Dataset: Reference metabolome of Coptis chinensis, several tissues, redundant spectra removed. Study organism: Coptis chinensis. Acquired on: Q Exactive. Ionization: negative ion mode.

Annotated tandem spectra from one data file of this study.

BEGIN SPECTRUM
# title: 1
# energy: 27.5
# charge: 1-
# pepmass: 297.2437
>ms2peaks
59.0139; 1
114.0764; 1
165.8372; 1
169.1234; 9 <C10H17O2->
183.1383; 1
225.0560; 3
253.0513; 4
254.0595; 1
279.2331; 20 <C18H31O2->
282.0540; 4
297.2440; 100 <C18H33O3- (precursor)>
END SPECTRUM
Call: Composition C18H33O3-; not identified further. Likely class: Fatty Acyls. Confidence 1.00.

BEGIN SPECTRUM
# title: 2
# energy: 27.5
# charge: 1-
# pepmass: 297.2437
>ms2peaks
59.0283; 1
141.1281; 1 <C9H17O->
155.1078; 10 <C9H15O2->
171.1028; 7 <C9H15O3->
183.0120; 6
257.8089; 1
279.2332; 18 <C18H31O2->
295.2271; 1
297.2437; 100 <C18H33O3- (precursor)>
END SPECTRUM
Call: Composition C18H33O3-; not identified further. Likely class: Fatty Acyls. Confidence 1.00.

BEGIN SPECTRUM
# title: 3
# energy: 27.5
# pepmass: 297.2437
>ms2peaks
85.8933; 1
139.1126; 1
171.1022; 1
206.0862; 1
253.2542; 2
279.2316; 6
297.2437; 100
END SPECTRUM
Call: No annotation.

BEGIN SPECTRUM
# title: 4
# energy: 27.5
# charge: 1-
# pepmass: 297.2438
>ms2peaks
251.2119; 1
251.2382; 45 <C17H31O->
279.2326; 1
297.2437; 100 <C18H33O3- (precursor)>
END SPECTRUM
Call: Composition C18H33O3-; not identified further. Likely class: Fatty Acyls. Confidence 1.00.

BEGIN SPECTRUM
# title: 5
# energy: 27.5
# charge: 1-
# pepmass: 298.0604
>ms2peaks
71.0138; 5 <C3H3O2->
88.0403; 61 <C3H6NO2->
96.9600; 30 <HO4S->
146.0823; 25 <C6H12NO3->
218.1034; 37 <C9H16NO5->
298.0605; 100 <C9H16NO8S- (precursor)>
END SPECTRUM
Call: Ion C9H16NO8S-, likely [M-H]- of C9H17NO8S; structure open. Likely class: Carboxylic acids and derivatives. Confidence 1.00.
Candidates for C9H17NO8S [M-H]-, with the chance of each: CC(C)(COS(=O)(=O)O)C(O)C(=O)NCCC(=O)O (in silico) 15%; CC(C)(CO)C(O)C(=O)NCCC(=O)OS(=O)(=O)O 7%; CC(C)(CO)C(OS(=O)(=O)O)C(=O)NCCC(=O)O (in silico) 6%; something else 72%

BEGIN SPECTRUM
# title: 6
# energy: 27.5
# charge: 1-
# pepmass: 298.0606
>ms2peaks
71.0138; 5 <C3H3O2->
88.0404; 63 <C3H6NO2->
96.9601; 35 <HO4S->
146.0824; 26 <C6H12NO3->
218.1035; 40 <C9H16NO5->
298.0606; 100 <C9H16NO8S- (precursor)>
END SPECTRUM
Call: Ion C9H16NO8S-, likely [M-H]- of C9H17NO8S; structure open. Likely class: Carboxylic acids and derivatives. Confidence 1.00.
Candidates for C9H17NO8S [M-H]-, with the chance of each: CC(C)(COS(=O)(=O)O)C(O)C(=O)NCCC(=O)O (in silico) 15%; CC(C)(CO)C(O)C(=O)NCCC(=O)OS(=O)(=O)O 7%; CC(C)(CO)C(OS(=O)(=O)O)C(=O)NCCC(=O)O (in silico) 6%; something else 72%

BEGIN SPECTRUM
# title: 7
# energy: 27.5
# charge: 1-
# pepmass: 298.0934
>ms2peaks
85.0294; 13 <C4H5O2->
100.0403; 2
101.0244; 12 <C4H5O3->
123.0451; 5 <C7H7O2->
128.0356; 4 <C5H6NO3->
129.0193; 51 <C5H5O4->
146.0457; 5 <C5H8NO4->
148.0401; 2
150.0561; 52 <C8H8NO2->
234.0772; 15 <C12H12NO4->
280.0829; 100 <C13H14NO6->
298.0954; 10 <C13H16NO7- (precursor)>
END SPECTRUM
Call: Ion C13H16NO7-, likely [M-H]- of C13H17NO7; structure open. Confidence 0.99.
Candidates for C13H17NO7 [M-H]-, with the chance of each: O=C(O)CCC(NCC(O)c1ccc(O)c(O)c1)C(=O)O (in silico) 9%; O=C(CCC(O)C(=O)O)NCC(O)c1ccc(O)c(O)c1 (in silico) 4%; something else 87%

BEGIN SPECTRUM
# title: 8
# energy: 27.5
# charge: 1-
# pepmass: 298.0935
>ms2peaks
85.0296; 13 <C4H5O2->
96.9696; 5
101.0244; 9 <C4H5O3->
109.0293; 3
123.0452; 5 <C7H7O2->
128.0355; 4
129.0195; 48 <C5H5O4->
146.0461; 7 <C5H8NO4->
150.0561; 46 <C8H8NO2->
176.0350; 3
234.0770; 14 <C12H12NO4->
280.0830; 100 <C13H14NO6->
298.0928; 9 <C13H16NO7- (precursor)>
END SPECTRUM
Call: Ion C13H16NO7-, likely [M-H]- of C13H17NO7; structure open. Confidence 0.99.
Candidates for C13H17NO7 [M-H]-, with the chance of each: O=C(O)CCC(NCC(O)c1ccc(O)c(O)c1)C(=O)O (in silico) 9%; O=C(CCC(O)C(=O)O)NCC(O)c1ccc(O)c(O)c1 (in silico) 4%; something else 87%

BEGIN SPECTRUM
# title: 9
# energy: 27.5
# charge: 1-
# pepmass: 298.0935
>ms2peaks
85.0295; 11 <C4H5O2->
101.0244; 9 <C4H5O3->
123.0451; 4 <C7H7O2->
128.0353; 3
129.0194; 47 <C5H5O4->
146.0459; 5 <C5H8NO4->
150.0561; 44 <C8H8NO2->
234.0771; 11 <C12H12NO4->
239.0717; 5
280.0831; 100 <C13H14NO6->
298.0943; 10 <C13H16NO7- (precursor)>
END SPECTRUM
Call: Ion C13H16NO7-, likely [M-H]- of C13H17NO7; structure open. Confidence 0.99.
Candidates for C13H17NO7 [M-H]-, with the chance of each: O=C(O)CCC(NCC(O)c1ccc(O)c(O)c1)C(=O)O (in silico) 9%; O=C(CCC(O)C(=O)O)NCC(O)c1ccc(O)c(O)c1 (in silico) 4%; something else 87%

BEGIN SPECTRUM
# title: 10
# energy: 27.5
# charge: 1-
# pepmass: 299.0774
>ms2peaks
59.0138; 6 <C2H3O2->
71.0138; 5 <C3H3O2->
89.0244; 3
93.0345; 42 <C6H5O->
101.0243; 3
137.0245; 100 <C7H5O3->
137.0609; 4 <C8H9O2->
299.0785; 5 <C13H15O8- (precursor)>
END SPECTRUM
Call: Ion C13H15O8-, likely [M-H]- of C13H16O8; structure open. Likely class: Organooxygen compounds. Confidence 0.98.
Candidates for C13H16O8 [M-H]-, with the chance of each: Benzoic acid + 1O, O-Hex, O=C(O)c1ccc(OC2OC(CO)C(O)C(O)C2O)cc1 15%; something else 85%

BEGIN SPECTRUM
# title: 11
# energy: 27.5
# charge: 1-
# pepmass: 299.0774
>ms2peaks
71.0138; 2
93.0345; 37 <C6H5O->
137.0245; 100 <C7H5O3->
299.0783; 2 <C13H15O8- (precursor)>
END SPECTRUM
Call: Ion C13H15O8-, likely [M-H]- of C13H16O8; structure open. Likely class: Organooxygen compounds. Confidence 1.00.
Candidates for C13H16O8 [M-H]-, with the chance of each: Benzoic acid + 1O, O-Hex, O=C(O)c1ccc(OC2OC(CO)C(O)C(O)C2O)cc1 15%; something else 85%

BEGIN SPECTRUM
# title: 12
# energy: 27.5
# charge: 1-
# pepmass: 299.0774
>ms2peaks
59.0138; 4 <C2H3O2->
71.0138; 3
93.0345; 40 <C6H5O->
101.0243; 3
135.0301; 3
137.0244; 100 <C7H5O3->
END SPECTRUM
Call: Ion C13H15O8-, likely [M-H]- of C13H16O8; structure open. Likely class: Organooxygen compounds. Confidence 0.99.
Candidates for C13H16O8 [M-H]-, with the chance of each: Benzoic acid + 1O, O-Hex, O=C(O)c1ccc(OC2OC(CO)C(O)C(O)C2O)cc1 15%; something else 85%

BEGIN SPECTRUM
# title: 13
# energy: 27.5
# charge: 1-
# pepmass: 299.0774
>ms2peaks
71.0139; 2
93.0345; 36 <C6H5O->
137.0245; 100 <C7H5O3->
299.0796; 3 <C13H15O8- (precursor)>
END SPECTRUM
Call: Ion C13H15O8-, likely [M-H]- of C13H16O8; structure open. Likely class: Organooxygen compounds. Confidence 1.00.
Candidates for C13H16O8 [M-H]-, with the chance of each: Benzoic acid + 1O, O-Hex, O=C(O)c1ccc(OC2OC(CO)C(O)C(O)C2O)cc1 15%; something else 85%

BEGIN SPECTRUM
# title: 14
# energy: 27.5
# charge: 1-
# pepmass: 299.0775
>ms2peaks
137.0245; 100 <C7H5O3->
299.0777; 18 <C13H15O8- (precursor)>
END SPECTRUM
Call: Ion C13H15O8-, likely [M-H]- of C13H16O8; structure open. Confidence 0.90.

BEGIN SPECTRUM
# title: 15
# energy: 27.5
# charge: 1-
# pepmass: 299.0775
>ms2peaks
59.0137; 2
71.0138; 3
93.0345; 37 <C6H5O->
137.0244; 100 <C7H5O3->
179.0354; 5 <C9H7O4->
239.0564; 4
299.0780; 3 <C13H15O8- (precursor)>
END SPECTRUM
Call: Ion C13H15O8-, likely [M-H]- of C13H16O8; structure open. Likely class: Organooxygen compounds. Confidence 0.99.
Candidates for C13H16O8 [M-H]-, with the chance of each: Benzoic acid + 1O, O-Hex, O=C(O)c1ccc(OC2OC(CO)C(O)C(O)C2O)cc1 15%; something else 85%

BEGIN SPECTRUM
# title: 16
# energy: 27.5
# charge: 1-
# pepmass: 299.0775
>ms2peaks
71.0137; 2
93.0345; 36 <C6H5O->
137.0244; 100 <C7H5O3->
299.0785; 2 <C13H15O8- (precursor)>
END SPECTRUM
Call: Ion C13H15O8-, likely [M-H]- of C13H16O8; structure open. Likely class: Organooxygen compounds. Confidence 1.00.
Candidates for C13H16O8 [M-H]-, with the chance of each: Benzoic acid + 1O, O-Hex, O=C(O)c1ccc(OC2OC(CO)C(O)C(O)C2O)cc1 15%; something else 85%

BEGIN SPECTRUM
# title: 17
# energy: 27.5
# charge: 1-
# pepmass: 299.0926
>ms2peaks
59.0137; 7 <C2H3O2->
123.0455; 4 <C7H7O2->
125.0245; 2 <C6H5O3->
145.0657; 5 <C10H9O->
171.0450; 5 <C11H7O2->
173.0608; 14 <C11H9O2->
177.0195; 7 <C9H5O4->
217.0025; 7
239.0715; 6 <C15H11O3->
243.0668; 13 <C14H11O4->
253.0862; 5 <C16H13O3->
257.0821; 19 <C15H13O4->
281.0823; 34 <C17H13O4->
299.0927; 100 <C17H15O5- (precursor)>
END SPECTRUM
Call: Composition C17H15O5-; not identified further. Confidence 1.00.

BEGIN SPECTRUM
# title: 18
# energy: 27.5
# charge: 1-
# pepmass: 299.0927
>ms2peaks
136.0165; 4 <C7H4O3-•>
137.0246; 8 <C7H5O3->
138.0323; 4 <C7H6O3-•>
152.0479; 14 <C8H8O3-•>
164.0116; 13
165.0193; 7 <C8H5O4->
166.0276; 5 <C8H6O4-•>
179.0351; 3 <C9H7O4->
193.0139; 9 <C9H5O5->
238.0638; 7 <C15H10O3-•>
253.0868; 6 <C16H13O3->
266.0585; 29 <C16H10O4-•>
281.0821; 11 <C17H13O4->
299.0928; 100 <C17H15O5- (precursor)>
END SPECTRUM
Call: Composition C17H15O5-; not identified further. Confidence 1.00.

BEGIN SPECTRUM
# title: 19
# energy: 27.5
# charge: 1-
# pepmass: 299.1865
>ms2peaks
59.0138; 52 <C2H3O2->
97.0658; 11 <C6H9O->
167.1439; 64 <C11H19O->
174.9931; 12
201.1131; 12 <C10H17O4->
211.1342; 91 <C12H19O3->
217.0033; 21
227.1651; 13 <C13H23O3->
229.1445; 85 <C12H21O4->
237.1862; 7 <C15H25O2->
239.1654; 32 <C14H23O3->
257.1758; 100 <C14H25O4->
281.1757; 20 <C16H25O4->
299.1864; 60 <C16H27O5- (precursor)>
END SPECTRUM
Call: Composition C16H27O5-; not identified further. Confidence 1.00.

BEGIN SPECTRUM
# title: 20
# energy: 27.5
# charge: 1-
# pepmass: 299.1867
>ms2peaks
83.0138; 8 <C4H3O2->
85.0294; 9 <C4H5O2->
97.0659; 9 <C6H9O->
137.0972; 3 <C9H13O->
139.1128; 5 <C9H15O->
143.0714; 12 <C7H11O3->
149.0969; 4 <C10H13O->
155.1079; 13 <C9H15O2->
183.1026; 23 <C10H15O3->
197.1185; 16 <C11H17O3->
201.1135; 10 <C10H17O4->
263.1302; 6
263.1652; 4 <C16H23O3->
299.1866; 100 <C16H27O5- (precursor)>
END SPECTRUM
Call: Composition C16H27O5-; not identified further. Likely class: Fatty Acyls. Confidence 1.00.

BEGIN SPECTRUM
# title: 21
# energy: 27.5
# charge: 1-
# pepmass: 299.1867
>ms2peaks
57.0345; 1
97.0659; 16 <C6H9O->
111.0814; 3 <C7H11O->
139.1129; 56 <C9H15O->
183.1028; 24 <C10H15O3->
183.1392; 4 <C11H19O2->
201.1138; 8 <C10H17O4->
237.1862; 19 <C15H25O2->
249.1499; 1
255.1963; 1
263.1651; 2
281.1763; 19 <C16H25O4->
284.0321; 1
299.1867; 100 <C16H27O5- (precursor)>
END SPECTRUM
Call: Composition C16H27O5-; not identified further. Confidence 0.99.

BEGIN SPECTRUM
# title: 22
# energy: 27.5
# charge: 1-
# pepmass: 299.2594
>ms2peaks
253.2538; 86 <C17H33O->
299.2594; 100 <C18H35O3- (precursor)>
END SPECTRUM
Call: Composition C18H35O3-; not identified further. Likely class: Fatty Acyls. Confidence 1.00.

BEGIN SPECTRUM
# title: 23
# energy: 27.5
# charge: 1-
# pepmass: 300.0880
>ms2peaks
91.0551; 6 <C7H7->
107.0372; 2
108.0455; 100 <C6H6NO->
120.0454; 10 <C7H6NO->
151.0276; 8
152.0353; 38 <C7H6NO3->
164.0357; 8 <C8H6NO3->
212.1091; 2
256.0981; 37 <C15H14NO3->
272.0280; 4
300.0881; 50 <C16H14NO5- (precursor)>
END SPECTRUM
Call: Composition C16H14NO5-; not identified further. Likely class: Carboxylic acids and derivatives. Confidence 1.00.

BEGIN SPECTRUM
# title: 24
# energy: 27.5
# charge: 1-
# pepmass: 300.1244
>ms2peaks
126.0560; 2 <C6H8NO2->
173.0605; 8 <C11H9O2->
181.0383; 8 <C8H7NO4-•>
190.0512; 5 <C10H8NO3->
194.0460; 4 <C9H8NO4->
197.0980; 1
241.0876; 12 <C15H13O3->
255.1024; 4 <C16H15O3->
256.1348; 12 <C16H18NO2->
259.0985; 2 <C15H15O4->
282.1135; 7 <C17H16NO3->
283.0980; 7 <C17H15O4->
285.1010; 45 <C16H15NO4-•>
300.1245; 100 <C17H18NO4- (precursor)>
END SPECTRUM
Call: Ion C17H18NO4-, likely [M-H]- of C17H19NO4; structure open. Confidence 0.99.

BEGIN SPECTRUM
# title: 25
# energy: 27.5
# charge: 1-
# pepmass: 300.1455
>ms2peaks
84.0454; 4 <C4H6NO->
102.0560; 4 <C4H8NO2->
108.0454; 5 <C6H6NO->
125.0972; 32 <C8H13O->
171.1028; 8 <C9H15O3->
178.0874; 13 <C10H12NO2->
187.0975; 4 <C9H15O4->
192.1396; 12 <C12H18NO->
214.1085; 20 <C10H16NO4->
220.1343; 5 <C13H18NO2->
238.1448; 8 <C13H20NO3->
246.1138; 4 <C14H16NO3->
264.1243; 17 <C14H18NO4->
300.1456; 100 <C14H22NO6- (precursor)>
END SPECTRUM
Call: Ion C14H22NO6-, likely [M-H]- of C14H23NO6; structure open. Confidence 0.99.

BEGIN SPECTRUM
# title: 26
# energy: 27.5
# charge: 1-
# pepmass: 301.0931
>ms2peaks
59.0138; 17 <C2H3O2->
71.0138; 69 <C3H3O2->
73.0295; 27 <C3H5O2->
83.0138; 11 <C4H3O2->
85.0294; 39 <C4H5O2->
95.0136; 6 <C5H3O2->
101.0244; 44 <C4H5O3->
113.0243; 34 <C5H5O3->
123.0088; 92
124.0164; 100 <C6H4O3-•>
138.0323; 85 <C7H6O3-•>
139.0401; 59 <C7H7O3->
159.0299; 7 <C6H7O5->
161.0455; 49 <C6H9O5->
END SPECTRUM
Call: Composition C13H17O8-; not identified further. Likely class: Organooxygen compounds. Confidence 1.00.

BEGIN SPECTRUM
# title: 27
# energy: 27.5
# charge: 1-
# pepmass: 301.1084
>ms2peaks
109.0167; 6
165.0555; 6 <C9H9O3->
225.0558; 13 <C14H9O3->
240.0430; 16 <C14H8O4-•>
240.0792; 7
241.0507; 11 <C14H9O4->
253.0508; 18 <C15H9O4->
255.0664; 100 <C15H11O4->
256.0740; 9
268.0738; 8
270.0900; 58 <C16H14O4-•>
271.0622; 9 <C15H11O5->
271.0978; 22 <C16H15O4->
301.1083; 33 <C17H17O5- (precursor)>
END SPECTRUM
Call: Composition C17H17O5-; not identified further. Confidence 1.00.

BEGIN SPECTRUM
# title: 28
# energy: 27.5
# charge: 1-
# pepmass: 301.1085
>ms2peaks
127.0400; 14 <C6H7O3->
150.0326; 8 <C8H6O3-•>
165.0554; 7 <C9H9O3->
167.0349; 9 <C8H7O4->
173.0602; 11 <C11H9O2->
225.0552; 8 <C14H9O3->
241.0876; 16 <C15H13O3->
245.0824; 10 <C14H13O4->
253.0510; 20 <C15H9O4->
259.0974; 8 <C15H15O4->
268.0740; 14 <C16H12O4-•>
271.0618; 13 <C15H11O5->
286.0849; 11 <C16H14O5-•>
301.1082; 100 <C17H17O5- (precursor)>
END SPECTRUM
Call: Composition C17H17O5-; not identified further. Confidence 0.99.

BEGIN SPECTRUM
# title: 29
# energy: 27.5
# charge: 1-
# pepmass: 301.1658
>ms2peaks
165.1287; 4 <C11H17O->
183.1391; 100 <C11H19O2->
227.1292; 4 <C12H19O4->
286.0122; 3
286.0486; 8
301.1659; 24 <C15H25O6- (precursor)>
END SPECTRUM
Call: Composition C15H25O6-; not identified further. Confidence 1.00.

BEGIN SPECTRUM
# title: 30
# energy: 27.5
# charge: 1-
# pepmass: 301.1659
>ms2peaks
72.9930; 13 <C2HO3->
75.0086; 60 <C2H3O3->
183.1391; 6 <C11H19O2->
225.1496; 27 <C13H21O3->
239.1656; 11 <C14H23O3->
255.1600; 5 <C14H23O4->
301.1661; 100 <C15H25O6- (precursor)>
END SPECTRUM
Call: Composition C15H25O6-; not identified further. Confidence 1.00.

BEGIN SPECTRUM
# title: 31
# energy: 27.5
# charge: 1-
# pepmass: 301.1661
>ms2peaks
59.0139; 18 <C2H3O2->
73.0294; 6 <C3H5O2->
99.0088; 3 <C4H3O3->
183.1393; 12 <C11H19O2->
195.1391; 3 <C12H19O2->
213.1497; 29 <C12H21O3->
221.1553; 6 <C14H21O2->
223.1337; 9 <C13H19O3->
239.1656; 20 <C14H23O3->
241.1448; 33 <C13H21O4->
257.1295; 2
265.1447; 11 <C15H21O4->
283.1553; 14 <C15H23O5->
301.1658; 100 <C15H25O6- (precursor)>
END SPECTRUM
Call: Composition C15H25O6-; not identified further. Confidence 1.00.

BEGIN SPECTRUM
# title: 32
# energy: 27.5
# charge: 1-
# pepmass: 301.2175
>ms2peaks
59.0138; 24 <C2H3O2->
78.9591; 3
123.0087; 4
203.1804; 21 <C15H23->
257.2277; 73 <C19H29->
262.3299; 3
301.2176; 100 <C20H29O2- (precursor)>
END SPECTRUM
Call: Composition C20H29O2-; not identified further. Likely class: Fatty Acyls. Confidence 1.00.

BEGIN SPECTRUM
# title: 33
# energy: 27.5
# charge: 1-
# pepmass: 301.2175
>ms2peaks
59.0138; 4 <C2H3O2->
203.1790; 2
222.0720; 2
248.0949; 2
257.2278; 21 <C19H29->
301.2176; 100 <C20H29O2- (precursor)>
END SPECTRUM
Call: Composition C20H29O2-; not identified further. Confidence 1.00.
